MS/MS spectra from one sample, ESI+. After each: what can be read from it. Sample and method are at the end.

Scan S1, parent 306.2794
119.0856 2
130.1591 42 C8H20N+
135.0805 2
137.0961 4
177.1274 100 C12H17O+
306.2792 43 precursor
C20H36NO+; most likely C20H35NO as [M+H]+. No structure assigned. Class: Benzene and substituted derivatives. (p = 0.78). RT 558 s.
Possible structures for C20H35NO [M+H]+ (probability): 2-tert-butyl-6-[(dibutylamino)methyl]-4-methylphenol, CCCCN(CCCC)Cc1cc(C)cc(C(C)(C)C)c1O, p=34%; 2-tert-butyl-4-[(dibutylamino)methyl]-6-methylphenol, CCCCN(CCCC)Cc1cc(C)c(O)c(C(C)(C)C)c1, p=4%; something else, p=62%

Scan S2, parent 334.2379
85.0649 12 C5H9O+
95.0492 13 C6H7O+
95.0856 13 C7H11+
114.0914 58 C6H12NO+
185.1326 13 C14H17+
190.1225 12 C12H16NO+
203.1433 18 C14H19O+
208.1333 100 C12H18NO2+
221.1537 15 C14H21O2+
334.2374 47 precursor
Composition C20H32NO3+; not identified further. (p = 1.00). RT 558 s.

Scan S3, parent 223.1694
81.0701 33 C6H9+
93.0700 29 C7H9+
95.0856 79 C7H11+
107.0856 48 C8H11+
131.0856 32
145.1013 51 C11H13+ (C3H10O2 lost)
149.0235 36
187.1482 100 C14H19+ (2 H2O lost)
205.1589 81 C14H21O+ (H2O lost)
223.1694 84 precursor
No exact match. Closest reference: 5-hydroxyculmorin, CC1(C)C(O)CCC2(C)C3C(O)CC2(C)C(O)C31 ([M+H-H2O]+ 237.1849), shifted by -14.0157 (-CH2). Ion formula C14H23O2+. The scaffold is a hypothesis. RT 559 s.

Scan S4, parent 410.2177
93.0699 8 C7H9+
95.0492 12 C6H7O+
95.0855 12 C7H11+
123.0805 18 C8H11O+
137.0962 11 C9H13O+
147.0805 16 C10H11O+
149.0598 38 C9H9O2+
165.0911 68 C10H13O2+
183.1017 100 C10H15O3+
211.0967 10 C11H15O4+
C21H32NO7+; most likely C21H28O7 as [M+NH4]+. No structure assigned. (p = 0.98). RT 559 s.

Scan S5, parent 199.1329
81.0701 5 C6H9+
83.0857 4 C6H11+
91.0542 3 C7H7+
93.0699 2 C7H9+
95.0856 4 C7H11+
103.0754 13 C5H11O2+ (C6H8O lost)
109.1013 37 C8H13+ (C3H6O3 lost)
119.0856 4 C9H11+ (C2H8O3 lost)
137.0959 2 C9H13O+ (C2H6O2 lost)
199.1329 100 precursor
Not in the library, but it fragments like FA 9:2 offset by +44.0262 = +C2H4O. So [M+H]+ of C11H18O3. The scaffold is a hypothesis. RT 561 s.

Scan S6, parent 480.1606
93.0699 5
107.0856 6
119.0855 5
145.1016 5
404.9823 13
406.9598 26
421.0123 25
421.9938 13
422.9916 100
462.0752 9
No confident match or formula. RT 561 s.

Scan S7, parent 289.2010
91.0542 7 C7H7+
99.0440 23 C5H7O2+
103.0390 11 C4H7O3+
103.0753 14 C5H11O2+
109.1012 30 C8H13+
119.0856 14 C9H11+
137.0961 12 C9H13O+
181.1223 9
199.1329 100 C11H19O3+ (C4H10O2 lost)
213.1485 74 C12H21O3+ (C3H8O2 lost)
C15H29O5+; most likely C15H28O5 as [M+H]+. No structure assigned. (p = 0.94). RT 561 s.

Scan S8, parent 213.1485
91.0543 18 C7H7+
93.0700 15 C7H9+
95.0856 20 C7H11+
99.0441 100 C5H7O2+
103.0390 25 C4H7O3+
109.1012 21 C8H13+
119.0856 25 C9H11+ (C3H10O3 lost)
137.0962 13 C9H13O+ (C3H8O2 lost)
181.1224 15 C11H17O2+ (CH4O lost)
213.1483 67 precursor
Composition C12H21O3+; not identified further. (p = 1.00). RT 562 s.

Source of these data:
Source given for the study: environmental samples
Acquired on: Q Exactive
Study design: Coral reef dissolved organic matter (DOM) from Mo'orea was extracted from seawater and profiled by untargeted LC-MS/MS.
Method: Q Exactive LC-MS/MS, PPL extract
Material: seawater DOM (PPL extract)
Setting: coral reef, Mo'orea
Study: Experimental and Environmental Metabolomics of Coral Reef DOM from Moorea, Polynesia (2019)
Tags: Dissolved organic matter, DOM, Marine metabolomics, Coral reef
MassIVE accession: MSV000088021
